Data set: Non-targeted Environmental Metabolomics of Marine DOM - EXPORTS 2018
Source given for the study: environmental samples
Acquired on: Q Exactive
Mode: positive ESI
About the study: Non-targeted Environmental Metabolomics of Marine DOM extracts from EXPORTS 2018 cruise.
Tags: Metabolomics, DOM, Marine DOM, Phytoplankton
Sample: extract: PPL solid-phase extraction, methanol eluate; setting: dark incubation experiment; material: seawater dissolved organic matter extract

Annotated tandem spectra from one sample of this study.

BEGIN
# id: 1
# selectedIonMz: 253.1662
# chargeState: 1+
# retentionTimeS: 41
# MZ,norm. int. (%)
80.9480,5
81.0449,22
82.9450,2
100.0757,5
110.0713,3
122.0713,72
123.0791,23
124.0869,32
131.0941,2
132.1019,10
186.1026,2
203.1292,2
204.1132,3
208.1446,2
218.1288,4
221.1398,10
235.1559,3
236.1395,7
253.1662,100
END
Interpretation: Ion formula C12H21N4O2+; adduct and structure open.
Annotated peaks: m/z 81.0449 C4H5N2+; m/z 100.0757 C5H10NO+; m/z 122.0713 C6H8N3+; m/z 123.0791 C6H9N3+•; m/z 124.0869 C6H10N3+; m/z 132.1019 C6H14NO2+; m/z 204.1132 C11H14N3O+ (CH7NO lost); m/z 218.1288 C12H16N3O+ (H2O + NH3 lost); m/z 235.1559 C12H19N4O+ (H2O lost); m/z 236.1395 C12H18N3O2+ (NH3 lost); m/z 253.1662 C12H21N4O2+ precursor

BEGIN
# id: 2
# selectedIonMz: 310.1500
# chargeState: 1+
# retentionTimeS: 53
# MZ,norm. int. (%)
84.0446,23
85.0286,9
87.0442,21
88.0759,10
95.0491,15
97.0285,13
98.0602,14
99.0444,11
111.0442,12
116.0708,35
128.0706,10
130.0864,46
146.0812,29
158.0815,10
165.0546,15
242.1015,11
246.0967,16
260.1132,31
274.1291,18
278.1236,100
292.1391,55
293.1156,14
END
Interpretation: Ion formula C12H24NO8+; adduct and structure open. Class: Organooxygen compounds.
Annotated peaks: m/z 84.0446 C4H6NO+; m/z 85.0286 C4H5O2+; m/z 87.0442 C4H7O2+; m/z 88.0759 C4H10NO+; m/z 95.0491 C6H7O+; m/z 97.0285 C5H5O2+; m/z 98.0602 C5H8NO+; m/z 99.0444 C5H7O2+; m/z 111.0442 C6H7O2+; m/z 116.0708 C5H10NO2+; m/z 128.0706 C6H10NO2+; m/z 130.0864 C6H12NO2+; m/z 146.0812 C6H12NO3+; m/z 158.0815 C7H12NO3+; m/z 165.0546 C9H9O3+; m/z 242.1015 C11H16NO5+ (CH8O3 lost); m/z 246.0967 C10H16NO6+ (C2H8O2 lost); m/z 260.1132 C11H18NO6+ (CH6O2 lost); m/z 274.1291 C12H20NO6+ (2 H2O lost); m/z 278.1236 C11H20NO7+ (CH4O lost); m/z 292.1391 C12H22NO7+ (H2O lost)

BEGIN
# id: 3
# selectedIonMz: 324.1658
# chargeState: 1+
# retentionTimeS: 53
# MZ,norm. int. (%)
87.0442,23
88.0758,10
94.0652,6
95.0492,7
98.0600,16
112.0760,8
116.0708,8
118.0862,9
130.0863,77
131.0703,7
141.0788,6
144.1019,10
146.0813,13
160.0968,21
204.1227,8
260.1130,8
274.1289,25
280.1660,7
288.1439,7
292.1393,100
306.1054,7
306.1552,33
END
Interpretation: Ion formula C13H26NO8+; adduct and structure open. Class: Organooxygen compounds.
Annotated peaks: m/z 87.0442 C4H7O2+; m/z 88.0758 C4H10NO+; m/z 94.0652 C6H8N+; m/z 95.0492 C6H7O+; m/z 98.0600 C5H8NO+; m/z 112.0760 C6H10NO+; m/z 116.0708 C5H10NO2+; m/z 118.0862 C5H12NO2+; m/z 130.0863 C6H12NO2+; m/z 131.0703 C6H11O3+; m/z 144.1019 C7H14NO2+; m/z 146.0813 C6H12NO3+; m/z 160.0968 C7H14NO3+; m/z 204.1227 C9H18NO4+; m/z 260.1130 C11H18NO6+ (C2H8O2 lost); m/z 274.1289 C12H20NO6+ (CH6O2 lost); m/z 288.1439 C13H22NO6+ (2 H2O lost); m/z 292.1393 C12H22NO7+ (CH4O lost); m/z 306.1552 C13H24NO7+ (H2O lost)

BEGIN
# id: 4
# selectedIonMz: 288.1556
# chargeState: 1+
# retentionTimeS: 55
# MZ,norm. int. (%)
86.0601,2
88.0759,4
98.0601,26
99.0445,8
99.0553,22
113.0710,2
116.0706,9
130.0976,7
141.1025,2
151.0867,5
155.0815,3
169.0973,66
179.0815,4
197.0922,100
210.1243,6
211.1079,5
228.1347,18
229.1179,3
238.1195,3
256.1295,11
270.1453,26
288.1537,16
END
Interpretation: Likely formula C12H21N3O5 ([M+H]+, ion C12H22N3O5+).
Annotated peaks: m/z 98.0601 C5H8NO+; m/z 99.0445 C5H7O2+; m/z 99.0553 C4H7N2O+; m/z 116.0706 C5H10NO2+; m/z 130.0976 C5H12N3O+; m/z 151.0867 C8H11N2O+; m/z 169.0973 C8H13N2O2+; m/z 179.0815 C9H11N2O2+; m/z 197.0922 C9H13N2O3+ (C3H9NO2 lost); m/z 210.1243 C10H16N3O2+ (C2H6O3 lost); m/z 211.1079 C10H15N2O3+ (C2H7NO2 lost); m/z 228.1347 C10H18N3O3+ (C2H4O2 lost); m/z 256.1295 C11H18N3O4+ (CH4O lost); m/z 270.1453 C12H20N3O4+ (H2O lost); m/z 288.1537 C12H22N3O5+ precursor

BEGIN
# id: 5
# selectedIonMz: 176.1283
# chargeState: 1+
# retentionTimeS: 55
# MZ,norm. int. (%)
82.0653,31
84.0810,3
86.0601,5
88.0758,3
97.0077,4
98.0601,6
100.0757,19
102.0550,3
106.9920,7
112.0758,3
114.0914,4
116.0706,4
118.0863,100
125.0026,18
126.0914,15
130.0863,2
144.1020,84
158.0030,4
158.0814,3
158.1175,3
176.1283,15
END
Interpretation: Likely formula C8H17NO3 ([M+H]+, ion C8H18NO3+).
Annotated peaks: m/z 82.0653 C5H8N+ (C3H10O3 lost); m/z 86.0601 C4H8NO+ (C4H10O2 lost); m/z 98.0601 C5H8NO+ (C3H10O2 lost); m/z 100.0757 C5H10NO+ (C3H8O2 lost); m/z 114.0914 C6H12NO+ (C2H6O2 lost); m/z 118.0863 C5H12NO2+ (C3H6O lost); m/z 126.0914 C7H12NO+ (CH6O2 lost); m/z 144.1020 C7H14NO2+ (CH4O lost); m/z 176.1283 C8H18NO3+ precursor
